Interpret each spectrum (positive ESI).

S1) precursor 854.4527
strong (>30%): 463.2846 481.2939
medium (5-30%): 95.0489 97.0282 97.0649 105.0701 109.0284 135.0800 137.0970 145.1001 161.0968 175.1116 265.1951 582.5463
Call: C43H68NO16+; most likely C43H64O16 as [M+NH4]+. No structure assigned. Class: Steroids and steroid derivatives. RT = 3.8 min.
Peaks: 481.2939 C30H41O5+; 463.2846 C30H39O4+; 265.1951 C20H25+; 175.1116 C12H15O+; 161.0968 C11H13O+; 145.1001 C11H13+; 135.0800 C9H11O+; 109.0284 C6H5O2+; 105.0701 C8H9+; 97.0649 C6H9O+; 97.0282 C5H5O2+; 95.0489 C6H7O+

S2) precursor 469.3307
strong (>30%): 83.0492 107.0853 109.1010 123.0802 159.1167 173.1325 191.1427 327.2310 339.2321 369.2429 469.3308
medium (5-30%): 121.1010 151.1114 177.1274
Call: Ion formula C30H45O4+; adduct and structure open. RT = 3.8 min.
Peaks: 469.3308 precursor; 369.2429 C24H33O3+; 339.2321 C23H31O2+; 327.2310 C22H31O2+; 191.1427 C13H19O+; 177.1274 C12H17O+; 173.1325 C13H17+; 159.1167 C12H15+; 151.1114 C10H15O+; 123.0802 C8H11O+; 121.1010 C9H13+; 109.1010 C8H13+; 107.0853 C8H11+; 83.0492 C5H7O+

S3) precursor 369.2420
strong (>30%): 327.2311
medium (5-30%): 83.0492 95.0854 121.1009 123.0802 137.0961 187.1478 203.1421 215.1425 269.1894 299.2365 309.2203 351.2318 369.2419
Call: Ion formula C24H33O3+; adduct and structure open. Class: Steroids and steroid derivatives. RT = 3.8 min.
Peaks: 369.2419 precursor; 351.2318 C24H31O2+ loss of H2O; 327.2311 C22H31O2+ loss of C2H2O; 309.2203 C22H29O+ loss of C2H4O2; 299.2365 C21H31O+ loss of C3H2O2; 269.1894 C19H25O+; 215.1425 C15H19O+; 203.1421 C14H19O+; 187.1478 C14H19+; 137.0961 C9H13O+; 123.0802 C8H11O+; 121.1009 C9H13+; 95.0854 C7H11+; 83.0492 C5H7O+

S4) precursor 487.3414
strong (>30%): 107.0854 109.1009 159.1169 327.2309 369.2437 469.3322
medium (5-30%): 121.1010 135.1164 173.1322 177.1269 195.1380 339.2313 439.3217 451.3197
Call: Ion formula C30H47O5+; adduct and structure open. RT = 3.8 min.
Peaks: 469.3322 C30H45O4+ loss of H2O; 451.3197 C30H43O3+ loss of 2 H2O; 439.3217 C29H43O3+ loss of CH4O2; 369.2437 C24H33O3+; 339.2313 C23H31O2+; 327.2309 C22H31O2+; 195.1380 C12H19O2+; 177.1269 C12H17O+; 173.1322 C13H17+; 159.1169 C12H15+; 135.1164 C10H15+; 121.1010 C9H13+; 109.1009 C8H13+; 107.0854 C8H11+

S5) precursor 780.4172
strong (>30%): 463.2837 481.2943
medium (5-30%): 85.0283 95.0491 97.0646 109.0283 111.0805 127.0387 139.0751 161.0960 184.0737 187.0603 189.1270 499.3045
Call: C40H62NO14+; most likely C40H58O14 as [M+NH4]+. No structure assigned. Class: Steroids and steroid derivatives. RT = 4.0 min.
Peaks: 499.3045 C30H43O6+; 481.2943 C30H41O5+; 463.2837 C30H39O4+; 189.1270 C13H17O+; 187.0603 C8H11O5+; 184.0737 C9H12O4+•; 161.0960 C11H13O+; 139.0751 C8H11O2+; 127.0387 C6H7O3+; 111.0805 C7H11O+; 109.0283 C6H5O2+; 97.0646 C6H9O+; 95.0491 C6H7O+; 85.0283 C4H5O2+
Structure candidates for C40H58O14 [M+NH4]+, most likely first: CC(=O)OCC1OC(OC2CC3C(=CCC4C3(C)C(=O)CC3(C)C(C(C)(O)C(=O)C=CC(C)(C)OC(C)=O)C(O)CC43C)C(C)(C)C2=O)C(O)C(O)C1O (in silico), p=19%; something else, p=81%

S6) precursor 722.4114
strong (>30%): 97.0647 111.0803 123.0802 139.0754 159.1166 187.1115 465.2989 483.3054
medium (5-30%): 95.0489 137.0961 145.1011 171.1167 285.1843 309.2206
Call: Ion formula C38H60NO12+; adduct and structure open. Class: Steroids and steroid derivatives. RT = 4.0 min.
Peaks: 465.2989 C30H41O4+; 309.2206 C22H29O+; 285.1843 C19H25O2+; 187.1115 C13H15O+; 171.1167 C13H15+; 159.1166 C12H15+; 145.1011 C11H13+; 139.0754 C8H11O2+; 137.0961 C9H13O+; 123.0802 C8H11O+; 111.0803 C7H11O+; 97.0647 C6H9O+; 95.0489 C6H7O+

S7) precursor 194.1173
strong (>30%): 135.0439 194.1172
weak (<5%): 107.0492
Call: Ion formula C11H16NO2+; adduct and structure open. RT = 4.1 min.
Peaks: 194.1172 precursor; 135.0439 C8H7O2+ loss of C3H9N; 107.0492 C7H7O+ loss of C4H9NO

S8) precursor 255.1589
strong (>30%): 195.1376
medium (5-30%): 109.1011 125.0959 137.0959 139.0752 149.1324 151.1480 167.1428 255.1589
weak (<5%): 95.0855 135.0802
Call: Ion formula C14H23O4+; adduct and structure open. RT = 4.1 min.
Peaks: 255.1589 precursor; 195.1376 C12H19O2+ loss of C2H4O2; 167.1428 C11H19O+ loss of C3H4O3; 151.1480 C11H19+; 149.1324 C11H17+; 139.0752 C8H11O2+; 137.0959 C9H13O+; 135.0802 C9H11O+; 125.0959 C8H13O+; 109.1011 C8H13+; 95.0855 C7H11+

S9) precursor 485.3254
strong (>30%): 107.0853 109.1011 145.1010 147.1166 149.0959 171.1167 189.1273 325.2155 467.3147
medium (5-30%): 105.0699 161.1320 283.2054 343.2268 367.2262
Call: Ion formula C30H45O5+; adduct and structure open. Class: Steroids and steroid derivatives. RT = 4.2 min.
Peaks: 467.3147 C30H43O4+ loss of H2O; 367.2262 C24H31O3+; 343.2268 C22H31O3+; 325.2155 C22H29O2+; 283.2054 C20H27O+; 189.1273 C13H17O+; 171.1167 C13H15+; 161.1320 C12H17+; 149.0959 C10H13O+; 147.1166 C11H15+; 145.1010 C11H13+; 109.1011 C8H13+; 107.0853 C8H11+; 105.0699 C8H9+

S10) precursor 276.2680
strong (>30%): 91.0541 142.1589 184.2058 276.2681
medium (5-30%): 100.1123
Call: Ion formula C19H34N+; adduct and structure open. Class: Benzene and substituted derivatives. RT = 4.2 min.
Peaks: 276.2681 precursor; 184.2058 C12H26N+ loss of C7H8; 142.1589 C9H20N+; 100.1123 C6H14N+; 91.0541 C7H7+

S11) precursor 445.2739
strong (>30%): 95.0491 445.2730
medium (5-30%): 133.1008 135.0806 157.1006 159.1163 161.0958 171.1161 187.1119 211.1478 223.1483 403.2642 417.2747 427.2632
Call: Ion formula probably C30H37O3+. Another ion of the same compound would help confirm this. RT = 4.4 min.
Peaks: 445.2730 precursor; 427.2632 C30H35O2+ loss of H2O; 403.2642 C28H35O2+ loss of C2H2O; 223.1483 C17H19+; 211.1478 C16H19+; 187.1119 C13H15O+; 171.1161 C13H15+; 161.0958 C11H13O+; 159.1163 C12H15+; 157.1006 C12H13+; 135.0806 C9H11O+; 133.1008 C10H13+; 95.0491 C6H7O+

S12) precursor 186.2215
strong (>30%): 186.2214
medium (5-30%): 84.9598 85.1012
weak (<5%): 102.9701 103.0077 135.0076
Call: Ion formula C12H28N+; adduct and structure open. Class: Organonitrogen compounds. RT = 4.5 min.
Peaks: 186.2214 precursor; 85.1012 C6H13+

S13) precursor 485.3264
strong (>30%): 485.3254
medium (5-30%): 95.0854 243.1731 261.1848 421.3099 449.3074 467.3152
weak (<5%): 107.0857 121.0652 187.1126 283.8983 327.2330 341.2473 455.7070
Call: Ion formula C30H45O5+; adduct and structure open. RT = 4.5 min.
Peaks: 485.3254 precursor; 467.3152 C30H43O4+ loss of H2O; 421.3099 C29H41O2+ loss of CH2O2 + H2O; 341.2473 C23H33O2+; 327.2330 C22H31O2+; 261.1848 C17H25O2+; 243.1731 C17H23O+; 121.0652 C8H9O+; 107.0857 C8H11+; 95.0854 C7H11+

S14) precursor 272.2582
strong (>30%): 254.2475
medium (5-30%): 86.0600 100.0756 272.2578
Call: C16H34NO2+; most likely C16H33NO2 as [M+H]+. No structure assigned. RT = 4.5 min.
Peaks: 272.2578 precursor; 254.2475 C16H32NO+ loss of H2O; 100.0756 C5H10NO+; 86.0600 C4H8NO+
Structure candidates for C16H33NO2 [M+H]+, most likely first: CCCCCCCCCCCCN1CCOC(O)C1 (in silico), p=11%; something else, p=89%

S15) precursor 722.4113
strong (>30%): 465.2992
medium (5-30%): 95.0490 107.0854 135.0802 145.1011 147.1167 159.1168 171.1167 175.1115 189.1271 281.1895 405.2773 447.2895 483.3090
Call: C38H60NO12+; most likely C38H56O12 as [M+NH4]+. No structure assigned. Class: Steroids and steroid derivatives. RT = 4.6 min.
Peaks: 483.3090 C30H43O5+; 465.2992 C30H41O4+; 405.2773 C28H37O2+; 281.1895 C20H25O+; 189.1271 C13H17O+; 175.1115 C12H15O+; 171.1167 C13H15+; 159.1168 C12H15+; 147.1167 C11H15+; 145.1011 C11H13+; 135.0802 C9H11O+; 107.0854 C8H11+; 95.0490 C6H7O+
Structure candidates for C38H56O12 [M+NH4]+, most likely first: CC(=O)OC(C)(C)C=CC(=O)C(C)C1C(O)CC2(C)C3CC=C4C(CC(OC5OC(CO)C(O)C(O)C5O)C(=O)C4(C)C)C3(C)C(=O)CC12C (in silico), p=14%; CC(=O)OC(C)(C)C=CC(=O)C(C)(O)C1C(O)CC2(C)C3CC=C4C(C=C(OC5OC(CO)C(O)C(O)C5O)C(=O)C4(C)C)C3(C)CCC12C, p=4%; something else, p=82%

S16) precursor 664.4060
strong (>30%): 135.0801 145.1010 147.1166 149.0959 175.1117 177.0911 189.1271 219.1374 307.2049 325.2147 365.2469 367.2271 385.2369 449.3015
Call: C36H58NO10+; most likely C36H54O10 as [M+NH4]+. No structure assigned. Class: Steroids and steroid derivatives. RT = 4.6 min.
Peaks: 385.2369 C24H33O4+; 367.2271 C24H31O3+; 365.2469 C25H33O2+; 325.2147 C22H29O2+; 307.2049 C22H27O+; 219.1374 C14H19O2+; 189.1271 C13H17O+; 177.0911 C11H13O2+; 175.1117 C12H15O+; 149.0959 C10H13O+; 147.1166 C11H15+; 145.1010 C11H13+; 135.0801 C9H11O+

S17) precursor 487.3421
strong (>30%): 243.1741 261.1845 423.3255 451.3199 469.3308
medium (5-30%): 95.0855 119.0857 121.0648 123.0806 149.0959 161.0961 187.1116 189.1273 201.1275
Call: Ion formula C30H47O5+; adduct and structure open. RT = 4.6 min.
Peaks: 469.3308 C30H45O4+ loss of H2O; 451.3199 C30H43O3+ loss of 2 H2O; 423.3255 C29H43O2+ loss of CH2O2 + H2O; 261.1845 C17H25O2+; 243.1741 C17H23O+; 201.1275 C14H17O+; 189.1273 C13H17O+; 187.1116 C13H15O+; 161.0961 C11H13O+; 149.0959 C10H13O+; 123.0806 C8H11O+; 121.0648 C8H9O+; 119.0857 C9H11+; 95.0855 C7H11+

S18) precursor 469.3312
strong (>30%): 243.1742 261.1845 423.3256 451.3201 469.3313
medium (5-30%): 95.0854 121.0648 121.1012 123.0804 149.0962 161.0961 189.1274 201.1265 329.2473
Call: Ion formula C30H45O4+; adduct and structure open. Class: Prenol lipids. May be an in-source fragment of S17. RT = 4.6 min.
Peaks: 469.3313 precursor; 451.3201 C30H43O3+ loss of H2O; 423.3256 C29H43O2+ loss of CH2O2; 329.2473 C22H33O2+; 261.1845 C17H25O2+; 243.1742 C17H23O+; 201.1265 C14H17O+; 189.1274 C13H17O+; 161.0961 C11H13O+; 149.0962 C10H13O+; 123.0804 C8H11O+; 121.1012 C9H13+; 121.0648 C8H9O+; 95.0854 C7H11+

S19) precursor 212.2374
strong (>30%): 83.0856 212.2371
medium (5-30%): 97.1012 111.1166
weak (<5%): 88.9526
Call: Ion formula C14H30N+; adduct and structure open. RT = 4.7 min.
Peaks: 212.2371 precursor; 111.1166 C8H15+; 97.1012 C7H13+; 83.0856 C6H11+

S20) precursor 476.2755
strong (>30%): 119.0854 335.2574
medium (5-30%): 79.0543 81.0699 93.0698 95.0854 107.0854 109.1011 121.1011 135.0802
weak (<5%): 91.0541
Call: Level 3: LPE 18:3 | C23H42NO7P | [M+H]+. RT = 4.8 min.
Peaks: 335.2574 C21H35O3+; 135.0802 C9H11O+; 121.1011 C9H13+; 119.0854 C9H11+; 109.1011 C8H13+; 107.0854 C8H11+; 95.0854 C7H11+; 93.0698 C7H9+; 91.0541 C7H7+; 81.0699 C6H9+; 79.0543 C6H7+

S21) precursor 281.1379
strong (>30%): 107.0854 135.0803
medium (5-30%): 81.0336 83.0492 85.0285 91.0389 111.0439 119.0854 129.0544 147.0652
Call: Ion formula C15H21O5+; adduct and structure open. RT = 4.8 min.
Peaks: 147.0652 C6H11O4+; 135.0803 C9H11O+; 129.0544 C6H9O3+; 119.0854 C9H11+; 111.0439 C6H7O2+; 107.0854 C8H11+; 91.0389 C3H7O3+; 85.0285 C4H5O2+; 83.0492 C5H7O+; 81.0336 C5H5O+
Structure candidates for C15H22O6 [M+H-H2O]+, most likely first: Cc1ccc(C2OC(CO)C(O)C(C(O)CO)O2)cc1C, p=9%; Cc1ccc(C2OCC(O)C(C(O)C(O)CO)O2)c(C)c1, p=5%; something else, p=86%

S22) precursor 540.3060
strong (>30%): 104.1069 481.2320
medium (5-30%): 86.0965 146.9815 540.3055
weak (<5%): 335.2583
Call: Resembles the [M+Na]+ spectrum of LPC 18:1 (m/z 544.3374); the precursor differs by -H4. So [M+Na]+ of C26H48NO7P. Reads as four fewer hydrogens (two more double bonds or rings). RT = 4.9 min.
Peaks: 540.3055 precursor; 481.2320 C23H39NaO7P+ loss of C3H9N; 335.2583 C21H35O3+; 146.9815 C2H5NaO4P+; 104.1069 C5H14NO+; 86.0965 C5H12N+

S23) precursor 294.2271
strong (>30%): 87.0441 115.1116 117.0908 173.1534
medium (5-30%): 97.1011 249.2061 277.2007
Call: C14H32NO5+; most likely C14H28O5 as [M+NH4]+. No structure assigned. RT = 4.9 min.
Peaks: 277.2007 C14H29O5+ loss of NH3; 249.2061 C13H29O4+ loss of CH3NO; 173.1534 C10H21O2+; 117.0908 C6H13O2+; 115.1116 C7H15O+; 97.1011 C7H13+; 87.0441 C4H7O2+
Structure candidates for C14H28O5 [M+NH4]+, most likely first: 2-[2-(2-butoxypropoxy)propoxy]propyl formate, CCCCOC(C)COC(C)COC(C)COC=O, p=9%; CCCCOCC(C)OCC(C)OCC(C)OC=O (in silico), p=7%; CCCCOCCCOCCCOCCCOC=O (in silico), p=3%; 2-[2-(2-butan-2-yloxypropoxy)propoxy]propyl formate, CCC(C)OC(C)COC(C)COC(C)COC=O, p=3%; something else, p=78%

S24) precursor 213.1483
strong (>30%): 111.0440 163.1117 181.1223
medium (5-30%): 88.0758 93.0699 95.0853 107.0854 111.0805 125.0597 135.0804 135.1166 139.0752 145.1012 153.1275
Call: Ion formula C12H21O3+; adduct and structure open. RT = 4.9 min.
Peaks: 181.1223 C11H17O2+ loss of CH4O; 163.1117 C11H15O+ loss of CH6O2; 153.1275 C10H17O+ loss of C2H4O2; 145.1012 C11H13+ loss of CH8O3; 139.0752 C8H11O2+ loss of C4H10O; 135.1166 C10H15+ loss of C2H6O3; 135.0804 C9H11O+ loss of C3H10O2; 125.0597 C7H9O2+ loss of C5H12O; 111.0805 C7H11O+; 111.0440 C6H7O2+; 107.0854 C8H11+; 95.0853 C7H11+; 93.0699 C7H9+

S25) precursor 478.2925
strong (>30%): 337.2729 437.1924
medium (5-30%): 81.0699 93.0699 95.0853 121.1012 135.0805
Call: Lipid: LPE 18:2 (C23H44NO7P, [M+H]+). RT = 5.0 min.
Peaks: 337.2729 C21H37O3+; 135.0805 C9H11O+; 121.1012 C9H13+; 95.0853 C7H11+; 93.0699 C7H9+; 81.0699 C6H9+

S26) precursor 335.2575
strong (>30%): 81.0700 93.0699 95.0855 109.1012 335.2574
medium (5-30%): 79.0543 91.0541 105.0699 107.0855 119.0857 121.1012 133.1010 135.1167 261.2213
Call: Ion formula C21H35O3+; adduct and structure open. RT = 5.0 min.
Peaks: 335.2574 precursor; 261.2213 C18H29O+ loss of C3H6O2; 135.1167 C10H15+; 133.1010 C10H13+; 121.1012 C9H13+; 119.0857 C9H11+; 109.1012 C8H13+; 107.0855 C8H11+; 105.0699 C8H9+; 95.0855 C7H11+; 93.0699 C7H9+; 91.0541 C7H7+; 81.0700 C6H9+; 79.0543 C6H7+

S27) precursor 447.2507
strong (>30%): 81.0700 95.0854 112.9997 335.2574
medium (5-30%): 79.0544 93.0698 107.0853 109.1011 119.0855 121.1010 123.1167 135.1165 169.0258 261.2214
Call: C22H40O7P+; most likely C22H39O7P as [M+H]+. No structure assigned. Class: Glycerophospholipids. RT = 5.0 min.
Peaks: 335.2574 C21H35O3+; 261.2214 C18H29O+; 169.0258 C4H10O5P+; 135.1165 C10H15+; 123.1167 C9H15+; 121.1010 C9H13+; 119.0855 C9H11+; 112.9997 CH6O4P+; 109.1011 C8H13+; 107.0853 C8H11+; 95.0854 C7H11+; 93.0698 C7H9+; 81.0700 C6H9+; 79.0544 C6H7+
Structure candidates for C22H39O7P [M+H]+, most likely first: CCC=CCC=CCC=CCCCCCCCC(=O)OCC(O)COP(=O)(O)OC (in silico), p=11%; CCC=CCC=CCC=CCCCCCCCC(=O)OC(CO)COP(=O)(O)OC (in silico), p=4%; something else, p=85%

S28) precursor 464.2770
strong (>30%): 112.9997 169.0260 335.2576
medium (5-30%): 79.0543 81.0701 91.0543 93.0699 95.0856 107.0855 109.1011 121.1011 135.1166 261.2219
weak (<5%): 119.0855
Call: C22H43NO7P+; most likely C22H39O7P as [M+NH4]+. No structure assigned. Class: Glycerophospholipids. RT = 5.0 min.
Peaks: 335.2576 C21H35O3+; 261.2219 C18H29O+; 169.0260 C4H10O5P+; 135.1166 C10H15+; 121.1011 C9H13+; 119.0855 C9H11+; 112.9997 CH6O4P+; 109.1011 C8H13+; 107.0855 C8H11+; 95.0856 C7H11+; 93.0699 C7H9+; 91.0543 C7H7+; 81.0701 C6H9+; 79.0543 C6H7+
Structure candidates for C22H39O7P [M+NH4]+, most likely first: CCC=CCC=CCC=CCCCCCCCC(=O)OCC(O)COP(=O)(O)OC (in silico), p=16%; CCC=CCC=CCC=CCCCCCCCC(=O)OC(CO)COP(=O)(O)OC (in silico), p=3%; something else, p=81%

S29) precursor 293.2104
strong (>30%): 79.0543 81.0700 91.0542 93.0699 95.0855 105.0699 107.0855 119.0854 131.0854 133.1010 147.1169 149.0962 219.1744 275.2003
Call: Ion formula C18H29O3+; adduct and structure open. RT = 5.1 min.
Peaks: 275.2003 C18H27O2+ loss of H2O; 219.1744 C15H23O+ loss of C3H6O2; 149.0962 C10H13O+; 147.1169 C11H15+; 133.1010 C10H13+; 131.0854 C10H11+; 119.0854 C9H11+; 107.0855 C8H11+; 105.0699 C8H9+; 95.0855 C7H11+; 93.0699 C7H9+; 91.0542 C7H7+; 81.0700 C6H9+; 79.0543 C6H7+

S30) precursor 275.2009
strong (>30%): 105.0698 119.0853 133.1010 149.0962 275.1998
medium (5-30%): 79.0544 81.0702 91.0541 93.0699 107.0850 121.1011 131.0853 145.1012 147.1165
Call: Ion formula C18H27O2+; adduct and structure open. Class: Fatty Acyls. May be an in-source fragment of S29. RT = 5.1 min.
Peaks: 275.1998 precursor; 149.0962 C10H13O+; 147.1165 C11H15+; 145.1012 C11H13+; 133.1010 C10H13+; 131.0853 C10H11+; 121.1011 C9H13+; 119.0853 C9H11+; 107.0850 C8H11+; 105.0698 C8H9+; 93.0699 C7H9+; 91.0541 C7H7+; 81.0702 C6H9+; 79.0544 C6H7+

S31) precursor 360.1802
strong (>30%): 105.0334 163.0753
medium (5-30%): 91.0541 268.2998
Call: Ion formula C20H26NO5+; adduct and structure open. RT = 5.3 min.
Peaks: 163.0753 C10H11O2+; 105.0334 C7H5O+; 91.0541 C7H7+

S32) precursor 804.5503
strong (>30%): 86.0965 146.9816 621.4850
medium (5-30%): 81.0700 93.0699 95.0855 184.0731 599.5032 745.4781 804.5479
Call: C44H80NNaO8P+; most likely C44H80NO8P as [M+Na]+. No structure assigned. Class: Glycerophospholipids. RT = 5.3 min.
Peaks: 804.5479 precursor; 745.4781 C41H71NaO8P+ loss of C3H9N; 599.5032 C39H67O4+; 146.9816 C2H5NaO4P+; 95.0855 C7H11+; 93.0699 C7H9+; 86.0965 C5H12N+; 81.0700 C6H9+

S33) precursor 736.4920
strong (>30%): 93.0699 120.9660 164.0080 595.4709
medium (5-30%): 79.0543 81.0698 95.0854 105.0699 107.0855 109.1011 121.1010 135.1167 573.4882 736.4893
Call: Ion formula C41H71NO8P+; adduct and structure open. Class: Glycerophospholipids. RT = 5.3 min.
Peaks: 736.4893 precursor; 595.4709 C39H63O4+; 573.4882 C37H65O4+; 135.1167 C10H15+; 121.1010 C9H13+; 109.1011 C8H13+; 107.0855 C8H11+; 105.0699 C8H9+; 95.0854 C7H11+; 93.0699 C7H9+; 81.0698 C6H9+; 79.0543 C6H7+

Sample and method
Sample origin: Cucumis melo and Bacillus subtilis
MS platform: Q Exactive
Preparation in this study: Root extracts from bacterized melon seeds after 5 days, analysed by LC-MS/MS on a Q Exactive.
Material: seed root
Strain: FZB42
Genotype: bmyA fen double knockout
Setting: root position: inicio
Time: 5 days
Study: Bacterized roots 3
